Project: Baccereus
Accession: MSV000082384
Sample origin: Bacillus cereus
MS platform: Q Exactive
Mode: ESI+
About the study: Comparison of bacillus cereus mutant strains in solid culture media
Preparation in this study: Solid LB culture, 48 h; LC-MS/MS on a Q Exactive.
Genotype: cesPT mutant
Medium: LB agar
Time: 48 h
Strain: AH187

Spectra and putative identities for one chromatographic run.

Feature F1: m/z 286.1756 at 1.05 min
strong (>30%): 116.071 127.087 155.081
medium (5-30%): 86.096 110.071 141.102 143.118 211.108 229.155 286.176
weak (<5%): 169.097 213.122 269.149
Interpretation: Likely formula C13H23N3O4 ([M+H]+, ion C13H24N3O4+). Likely class: Polypeptides.
Peak formulas, by exact mass: m/z 86.096 C5H12N+; m/z 110.071 C5H8N3+; m/z 116.071 C5H10NO2+; m/z 127.087 C6H11N2O+; m/z 141.102 C7H13N2O+; m/z 143.118 C7H15N2O+; m/z 155.081 C7H11N2O2+; m/z 169.097 C8H13N2O2+; m/z 211.108 C10H15N2O3+ (loss of C3H9NO); m/z 229.155 C11H21N2O3+ (loss of C2H3NO); m/z 269.149 C13H21N2O4+ (loss of NH3); m/z 286.176 C13H24N3O4+ precursor
Candidates for C13H23N3O4 [M+H]+, with the chance of each: Gly-Pro-Ile, CCC(C)C(NC(=O)C1CCCN1C(=O)CN)C(=O)O, p=20%; Gly-Pro-Leu, CC(C)CC(NC(=O)C1CCCN1C(=O)CN)C(=O)O, p=17%; other, p=63%

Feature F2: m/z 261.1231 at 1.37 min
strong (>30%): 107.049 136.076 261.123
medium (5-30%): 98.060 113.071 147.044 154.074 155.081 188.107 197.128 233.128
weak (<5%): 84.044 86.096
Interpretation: Level 3: C14H16N2O3 | [M+H]+ | cyclo(tyrosyl-prolyl) or isomer | O=C1C(Cc2ccc(O)cc2)N=C(O)C2CCCN12.
Peak formulas, by exact mass: m/z 98.060 C5H8NO+; m/z 107.049 C7H7O+; m/z 113.071 C5H9N2O+; m/z 136.076 C8H10NO+; m/z 147.044 C9H7O2+; m/z 154.074 C7H10N2O2+•; m/z 155.081 C7H11N2O2+; m/z 188.107 C12H14NO+ (loss of C2H3NO2); m/z 233.128 C13H17N2O2+ (loss of CO); m/z 261.123 C14H17N2O3+ precursor

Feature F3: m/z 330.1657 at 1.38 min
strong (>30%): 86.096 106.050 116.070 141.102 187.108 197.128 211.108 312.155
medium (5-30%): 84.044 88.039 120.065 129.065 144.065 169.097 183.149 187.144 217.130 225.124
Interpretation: Likely formula C14H23N3O6 ([M+H]+, ion C14H24N3O6+).
Peak formulas, by exact mass: m/z 84.044 C4H6NO+; m/z 86.096 C5H12N+; m/z 88.039 C3H6NO2+; m/z 106.050 C3H8NO3+; m/z 116.070 C5H10NO2+; m/z 120.065 C4H10NO3+; m/z 129.065 C5H9N2O2+; m/z 141.102 C7H13N2O+; m/z 144.065 C6H10NO3+; m/z 169.097 C8H13N2O2+; m/z 183.149 C10H19N2O+; m/z 187.108 C8H15N2O3+; m/z 187.144 C9H19N2O2+; m/z 197.128 C10H17N2O2+; m/z 211.108 C10H15N2O3+; m/z 225.124 C11H17N2O3+; m/z 312.155 C14H22N3O5+ (loss of H2O)

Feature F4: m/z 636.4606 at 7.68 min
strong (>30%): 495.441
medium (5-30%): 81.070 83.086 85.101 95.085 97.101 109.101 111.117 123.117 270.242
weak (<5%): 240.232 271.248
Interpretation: Fragments are those of a phosphatidylethanolamine. Mass fits PE 28:0, C33H66NO8P, as [M+H]+.
Peak formulas, by exact mass: m/z 81.070 C6H9+; m/z 83.086 C6H11+; m/z 85.101 C6H13+; m/z 95.085 C7H11+; m/z 97.101 C7H13+; m/z 109.101 C8H13+; m/z 111.117 C8H15+; m/z 123.117 C9H15+; m/z 240.232 C15H30NO+; m/z 270.242 C16H32NO2+; m/z 495.441 C31H59O4+

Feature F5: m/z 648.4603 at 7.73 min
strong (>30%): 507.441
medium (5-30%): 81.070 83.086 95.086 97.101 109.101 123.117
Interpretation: [M+H]+ of PE 29:1, C34H66NO8P (rule-based lipid annotation).
Peak formulas, by exact mass: m/z 81.070 C6H9+; m/z 83.086 C6H11+; m/z 95.086 C7H11+; m/z 97.101 C7H13+; m/z 109.101 C8H13+; m/z 123.117 C9H15+; m/z 507.441 C32H59O4+
